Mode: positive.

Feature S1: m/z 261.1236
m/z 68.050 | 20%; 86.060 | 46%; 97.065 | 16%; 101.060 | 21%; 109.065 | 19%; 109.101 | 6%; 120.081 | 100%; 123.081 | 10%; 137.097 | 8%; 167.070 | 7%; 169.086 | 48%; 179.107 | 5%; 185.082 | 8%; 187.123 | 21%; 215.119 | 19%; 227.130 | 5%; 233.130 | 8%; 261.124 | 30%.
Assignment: Composition C14H17N2O3+; not identified further. Likely class: Carboxylic acids and derivatives. Estimated probability 1.00. Eluted at 133 s.
Assigned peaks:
68.050 C4H6N+ (loss of C10H11NO3)
86.060 C4H8NO+ (loss of C10H9NO2)
97.065 C6H9O+ (loss of C8H8N2O2)
101.060 C5H9O2+ (loss of C9H8N2O)
109.065 C7H9O+ (loss of C7H8N2O2)
109.101 C8H13+ (loss of C6H4N2O3)
120.081 C8H10N+ (loss of C6H7NO3)
137.097 C9H13O+ (loss of C5H4N2O2)
167.070 C9H11O3+ (loss of C5H6N2)
169.086 C9H13O3+ (loss of C5H4N2)
179.107 C11H15O2+ (loss of C3H2N2O)
187.123 C12H15N2+ (loss of C2H2O3)
215.119 C13H15N2O+ (loss of CH2O2)
233.130 C13H17N2O2+ (loss of CO)
261.124 precursor

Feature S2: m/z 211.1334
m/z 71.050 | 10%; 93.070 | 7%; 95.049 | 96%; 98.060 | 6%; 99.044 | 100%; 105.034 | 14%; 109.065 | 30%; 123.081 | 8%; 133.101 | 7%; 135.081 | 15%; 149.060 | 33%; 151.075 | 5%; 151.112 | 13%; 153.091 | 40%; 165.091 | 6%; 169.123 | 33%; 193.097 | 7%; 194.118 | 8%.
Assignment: Composition C12H19O3+; not identified further. Estimated probability 1.00. Eluted at 134 s.
Assigned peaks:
71.050 C4H7O+ (loss of C8H12O2)
93.070 C7H9+ (loss of C5H10O3)
95.049 C6H7O+ (loss of C6H12O2)
99.044 C5H7O2+ (loss of C7H12O)
105.034 C7H5O+ (loss of C5H14O2)
109.065 C7H9O+ (loss of C5H10O2)
133.101 C10H13+ (loss of C2H6O3)
135.081 C9H11O+ (loss of C3H8O2)
149.060 C9H9O2+ (loss of C3H10O)
151.075 C9H11O2+ (loss of C3H8O)
151.112 C10H15O+ (loss of C2H4O2)
153.091 C9H13O2+ (loss of C3H6O)
165.091 C10H13O2+ (loss of C2H6O)
169.123 C10H17O2+ (loss of C2H2O)

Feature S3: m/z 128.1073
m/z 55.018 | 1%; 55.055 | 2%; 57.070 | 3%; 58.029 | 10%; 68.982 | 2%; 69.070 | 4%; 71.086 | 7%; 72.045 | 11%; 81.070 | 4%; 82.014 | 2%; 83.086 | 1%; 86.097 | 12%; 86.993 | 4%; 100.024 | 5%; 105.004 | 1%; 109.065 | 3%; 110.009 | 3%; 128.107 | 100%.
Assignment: Composition C7H14NO+; not identified further. Estimated probability 0.94. Eluted at 132 s.
Assigned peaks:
55.018 C3H3O+ (loss of C4H11N)
55.055 C4H7+ (loss of C3H7NO)
57.070 C4H9+ (loss of C3H5NO)
58.029 C2H4NO+ (loss of C5H10)
69.070 C5H9+ (loss of C2H5NO)
71.086 C5H11+ (loss of C2H3NO)
72.045 C3H6NO+ (loss of C4H8)
81.070 C6H9+ (loss of CH5NO)
83.086 C6H11+ (loss of CH3NO)
86.097 C5H12N+ (loss of C2H2O)
128.107 precursor

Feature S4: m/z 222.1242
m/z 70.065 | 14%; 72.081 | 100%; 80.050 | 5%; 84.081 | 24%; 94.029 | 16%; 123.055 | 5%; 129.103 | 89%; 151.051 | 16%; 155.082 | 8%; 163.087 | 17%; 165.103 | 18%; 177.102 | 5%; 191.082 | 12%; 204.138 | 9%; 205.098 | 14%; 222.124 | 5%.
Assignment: Ion C11H16N3O2+, likely [M+H]+ of C11H15N3O2; structure open. Likely class: Carboxylic acids and derivatives. Estimated probability 0.79. Eluted at 133 s.
Assigned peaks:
70.065 C4H8N+ (loss of C7H8N2O2)
72.081 C4H10N+ (loss of C7H6N2O2)
80.050 C5H6N+ (loss of C6H10N2O2)
84.081 C5H10N+ (loss of C6H6N2O2)
94.029 C5H4NO+ (loss of C6H12N2O)
123.055 C6H7N2O+ (loss of C5H9NO)
129.103 C6H13N2O+ (loss of C5H3NO)
151.051 C7H7N2O2+ (loss of C4H9N)
155.082 C7H11N2O2+ (loss of C4H5N)
163.087 C9H11N2O+ (loss of C2H5NO)
165.103 C9H13N2O+ (loss of C2H3NO)
177.102 C10H13N2O+ (loss of CH3NO)
191.082 C10H11N2O2+ (loss of CH5N)
205.098 C11H13N2O2+ (loss of NH3)
222.124 precursor

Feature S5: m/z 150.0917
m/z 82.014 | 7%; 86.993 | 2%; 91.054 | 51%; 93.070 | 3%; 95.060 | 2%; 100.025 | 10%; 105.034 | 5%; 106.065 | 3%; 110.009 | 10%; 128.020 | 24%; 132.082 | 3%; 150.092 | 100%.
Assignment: Composition C9H12NO+; not identified further. Likely class: Benzene and substituted derivatives. Estimated probability 0.97. Eluted at 135 s.
Assigned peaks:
91.054 C7H7+ (loss of C2H5NO)
93.070 C7H9+ (loss of C2H3NO)
105.034 C7H5O+ (loss of C2H7N)
106.065 C7H8N+ (loss of C2H4O)
132.082 C9H10N+ (loss of H2O)
150.092 precursor

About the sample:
Organism or sample type: Homo sapiens
Acquired on: Q Exactive
Material: tooth crown (enamel and dentin)
Method: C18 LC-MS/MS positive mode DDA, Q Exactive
Treatment: peroxymonosulfate bleaching
Title: phase 3 300 human teeth samples
Tags: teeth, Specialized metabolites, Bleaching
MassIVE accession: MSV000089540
